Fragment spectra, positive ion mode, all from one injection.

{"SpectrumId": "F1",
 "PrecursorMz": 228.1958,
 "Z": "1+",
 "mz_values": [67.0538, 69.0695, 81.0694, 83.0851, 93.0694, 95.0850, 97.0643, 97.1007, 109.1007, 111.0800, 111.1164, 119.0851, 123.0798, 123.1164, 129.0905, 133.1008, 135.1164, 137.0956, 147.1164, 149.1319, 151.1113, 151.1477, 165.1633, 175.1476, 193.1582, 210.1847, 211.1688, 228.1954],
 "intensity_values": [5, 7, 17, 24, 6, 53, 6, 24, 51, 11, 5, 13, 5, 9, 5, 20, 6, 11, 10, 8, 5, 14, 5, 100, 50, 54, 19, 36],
 "assignment": ["C5H7+", "C5H9+", "C6H9+", "C6H11+", "C7H9+", "C7H11+", "C6H9O+", "C7H13+", "C8H13+", "C7H11O+", "C8H15+", "C9H11+", "C8H11O+", "C9H15+", "C7H13O2+ loss of C6H13N", "C10H13+ loss of C3H13NO2", "C10H15+ loss of C3H11NO2", "", "C11H15+ loss of C2H11NO2", "C11H17+ loss of C2H9NO2", "C10H15O+ loss of C3H11NO", "C11H19+ loss of C2H7NO2", "C12H21+ loss of CH5NO2", "C13H19+ loss of 2 H2O + NH3", "C13H21O+ loss of H2O + NH3", "C13H24NO+ loss of H2O", "C13H23O2+ loss of NH3", "C13H26NO2+ precursor"]}
-> Ion formula C13H26NO2+; adduct and structure open. Class: Fatty Acyls. Estimated probability 1.00. RT 494 s.

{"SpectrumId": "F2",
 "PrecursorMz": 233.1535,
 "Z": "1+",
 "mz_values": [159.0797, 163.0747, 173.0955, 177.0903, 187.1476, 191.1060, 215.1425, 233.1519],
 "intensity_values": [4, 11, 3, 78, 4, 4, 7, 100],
 "assignment": ["C11H11O+ loss of C4H10O", "C10H11O2+ loss of C5H10", "C12H13O+ loss of C3H8O", "C11H13O2+ loss of C4H8", "C14H19+ loss of CH2O2", "C12H15O2+ loss of C3H6", "C15H19O+ loss of H2O", "C15H21O2+ precursor"]}
-> Ion formula C15H21O2+; adduct and structure open. Estimated probability 1.00. RT 496 s.

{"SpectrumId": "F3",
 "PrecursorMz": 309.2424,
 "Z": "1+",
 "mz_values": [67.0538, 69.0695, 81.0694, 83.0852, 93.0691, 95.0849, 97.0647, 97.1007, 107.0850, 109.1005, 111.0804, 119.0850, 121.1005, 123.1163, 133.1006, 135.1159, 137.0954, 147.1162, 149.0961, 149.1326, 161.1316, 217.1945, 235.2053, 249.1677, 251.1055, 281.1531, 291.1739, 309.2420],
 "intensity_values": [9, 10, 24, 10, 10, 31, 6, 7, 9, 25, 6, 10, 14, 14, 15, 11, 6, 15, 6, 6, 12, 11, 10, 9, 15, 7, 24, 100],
 "assignment": ["C5H7+", "C5H9+", "C6H9+", "C6H11+", "C7H9+", "C7H11+", "C6H9O+", "C7H13+", "C8H11+", "C8H13+", "C7H11O+", "C9H11+", "C9H13+", "C9H15+", "C10H13+", "C10H15+", "C9H13O+", "C11H15+", "C10H13O+", "C11H17+", "C12H17+", "C16H25+ loss of C3H8O3", "C16H27O+ loss of C3H6O2", "", "", "", "", "C19H33O3+ precursor"]}
-> Ion formula C19H33O3+; adduct and structure open. Estimated probability 1.00. RT 495 s.

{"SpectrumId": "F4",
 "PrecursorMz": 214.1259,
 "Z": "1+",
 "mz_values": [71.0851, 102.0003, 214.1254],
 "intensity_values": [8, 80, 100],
 "assignment": ["C5H11+ (piece *CCCCC)", "C3H4NOS+", "C11H20NOS+ precursor"]}
-> Best structure, with high confidence: Octhilinone, CCCCCCCCn1sccc1=O (C11H19NOS, [M+H]+). Estimated probability 0.97. RT 497 s.
Candidates for C11H19NOS [M+H]+, with the chance of each: Octhilinone, CCCCCCCCn1sccc1=O, p=97% | not listed, p=3%

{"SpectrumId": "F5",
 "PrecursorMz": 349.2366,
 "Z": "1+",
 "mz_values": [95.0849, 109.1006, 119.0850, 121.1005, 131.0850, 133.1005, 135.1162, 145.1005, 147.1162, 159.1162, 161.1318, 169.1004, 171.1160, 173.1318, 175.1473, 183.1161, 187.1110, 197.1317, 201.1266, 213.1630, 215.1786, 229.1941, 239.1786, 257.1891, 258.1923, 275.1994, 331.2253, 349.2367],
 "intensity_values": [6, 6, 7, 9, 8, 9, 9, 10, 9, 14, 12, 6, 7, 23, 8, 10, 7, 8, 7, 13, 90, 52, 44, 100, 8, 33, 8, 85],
 "assignment": ["C7H11+", "C8H13+", "C9H11+", "C9H13+", "C10H11+", "C10H13+", "C10H15+", "C11H13+", "C11H15+", "C12H15+", "C12H17+", "C13H13+", "C13H15+", "C13H17+", "C13H19+", "C14H15+", "C13H15O+", "", "C14H17O+", "C16H21+", "C16H23+", "C17H25+", "C18H23+", "C18H25O+ loss of C3H8O3", "", "C18H27O2+ loss of C3H6O2", "C21H31O3+ loss of H2O", "C21H33O4+ precursor"]}
-> Ion formula C21H33O4+; adduct and structure open. Estimated probability 1.00. RT 515 s.

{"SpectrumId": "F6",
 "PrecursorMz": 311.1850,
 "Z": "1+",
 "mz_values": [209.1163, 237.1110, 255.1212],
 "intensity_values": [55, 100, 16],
 "assignment": ["C12H17O3+", "C13H17O4+ loss of C4H10O", "C13H19O5+ loss of C4H8"]}
-> Tentative composition C17H27O5+. Estimated probability 0.83. RT 484 s.

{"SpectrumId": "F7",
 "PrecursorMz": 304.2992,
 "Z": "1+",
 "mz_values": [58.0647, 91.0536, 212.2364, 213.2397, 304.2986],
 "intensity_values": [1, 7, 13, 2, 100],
 "assignment": ["C3H8N+", "C7H7+", "C14H30N+ loss of C7H8", "", "C21H38N+ precursor"]}
-> [M]+ of C21H38N: Benzododecinium, CCCCCCCCCCCC[N+](C)(C)Cc1ccccc1, or an isomer much like it. Class: Benzene and substituted derivatives. Estimated probability 0.97. RT 529 s.
Candidates for C21H38N [M]+, with the chance of each: Benzododecinium, CCCCCCCCCCCC[N+](C)(C)Cc1ccccc1, p=97% | not listed, p=3%

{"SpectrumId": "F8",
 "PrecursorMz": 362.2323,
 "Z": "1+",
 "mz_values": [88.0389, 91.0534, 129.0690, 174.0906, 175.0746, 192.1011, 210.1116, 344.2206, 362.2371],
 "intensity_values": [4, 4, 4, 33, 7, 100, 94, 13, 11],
 "assignment": ["C3H6NO2+", "C7H7+", "C10H9+", "C11H12NO+", "C11H11O2+", "C11H14NO2+", "C11H16NO3+", "C21H30NO3+ loss of H2O", ""]}
-> C21H32NO4+; most likely C21H31NO4 as [M+H]+. No structure assigned. Estimated probability 0.72. RT 487 s.

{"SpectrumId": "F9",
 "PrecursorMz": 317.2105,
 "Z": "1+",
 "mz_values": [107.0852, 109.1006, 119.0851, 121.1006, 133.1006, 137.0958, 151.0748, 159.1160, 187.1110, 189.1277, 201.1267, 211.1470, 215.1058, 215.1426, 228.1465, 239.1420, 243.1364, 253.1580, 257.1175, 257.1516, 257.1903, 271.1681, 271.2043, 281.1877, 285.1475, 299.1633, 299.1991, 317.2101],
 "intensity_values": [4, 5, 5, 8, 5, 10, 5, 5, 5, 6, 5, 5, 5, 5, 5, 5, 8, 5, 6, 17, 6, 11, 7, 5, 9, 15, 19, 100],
 "assignment": ["C8H11+", "C8H13+", "C9H11+", "C9H13+", "C10H13+", "C9H13O+", "C9H11O2+", "C12H15+", "C13H15O+", "", "C14H17O+", "C16H19+", "C14H15O2+", "C15H19O+", "", "C17H19O+ loss of C3H10O2", "C16H19O2+ loss of C4H10O", "C18H21O+ loss of C2H8O2", "", "C17H21O2+ loss of C3H8O", "", "C18H23O2+ loss of C2H6O", "C19H27O+ loss of CH2O2", "C20H25O+ loss of 2 H2O", "", "", "C20H27O2+ loss of H2O", "C20H29O3+ precursor"]}
-> Ion formula C20H29O3+; adduct and structure open. Estimated probability 0.99. RT 505 s.

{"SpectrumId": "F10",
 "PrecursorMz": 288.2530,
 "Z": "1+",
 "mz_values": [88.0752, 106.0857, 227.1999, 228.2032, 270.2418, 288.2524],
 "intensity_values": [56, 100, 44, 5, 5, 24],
 "assignment": ["C4H10NO+", "C4H12NO2+", "C14H27O2+ loss of C2H7NO", "", "C16H32NO2+ loss of H2O", "C16H34NO3+ precursor"]}
-> Lauryl diethanolamide, C16H33NO3, [M+H]+, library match (level 2). SMILES C(CCCCC)CCCCCC(=O)N(CCO)CCO Chain, branch and double-bond positions are not determined. Belongs to Lipids and lipid-like molecules > Fatty Acyls. RT 517 s.

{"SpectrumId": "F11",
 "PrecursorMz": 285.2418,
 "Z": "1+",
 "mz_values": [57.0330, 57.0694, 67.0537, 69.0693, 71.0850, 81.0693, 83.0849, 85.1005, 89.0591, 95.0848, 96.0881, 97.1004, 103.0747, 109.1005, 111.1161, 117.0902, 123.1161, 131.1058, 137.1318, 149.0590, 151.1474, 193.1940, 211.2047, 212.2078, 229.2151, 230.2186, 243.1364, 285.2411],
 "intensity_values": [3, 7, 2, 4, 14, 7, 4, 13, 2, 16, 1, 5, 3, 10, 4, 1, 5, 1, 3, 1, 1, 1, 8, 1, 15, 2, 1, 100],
 "assignment": ["C3H5O+", "C4H9+", "C5H7+", "C5H9+", "C5H11+", "C6H9+", "C6H11+", "C6H13+", "", "C7H11+", "", "C7H13+", "C5H11O2+", "C8H13+", "C8H15+", "C6H13O2+", "C9H15+", "C7H15O2+", "C10H17+", "", "C11H19+", "C14H25+ loss of C3H8O3", "C14H27O+ loss of C3H6O2", "", "C14H29O2+ loss of C3H4O", "", "", "C17H33O3+ precursor"]}
-> Ion formula C17H33O3+; adduct and structure open. Class: Glycerolipids. Estimated probability 1.00. RT 528 s.

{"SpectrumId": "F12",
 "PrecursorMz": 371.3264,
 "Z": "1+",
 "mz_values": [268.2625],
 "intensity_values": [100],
 "assignment": ["C17H34NO+"]}
-> Ion formula C21H43N2O3+; adduct and structure open. Estimated probability 0.99. RT 512 s.
Candidates for C21H42N2O3 [M+H]+, with the chance of each: Myristamidopropyl betaine, CCCCCCCCCCCCCC(=O)NCCC[N+](C)(C)CC(=O)[O-], p=30% | not listed, p=70%

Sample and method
Source given for the study: environmental samples
Instrument: LTQ Orbitrap Elite
This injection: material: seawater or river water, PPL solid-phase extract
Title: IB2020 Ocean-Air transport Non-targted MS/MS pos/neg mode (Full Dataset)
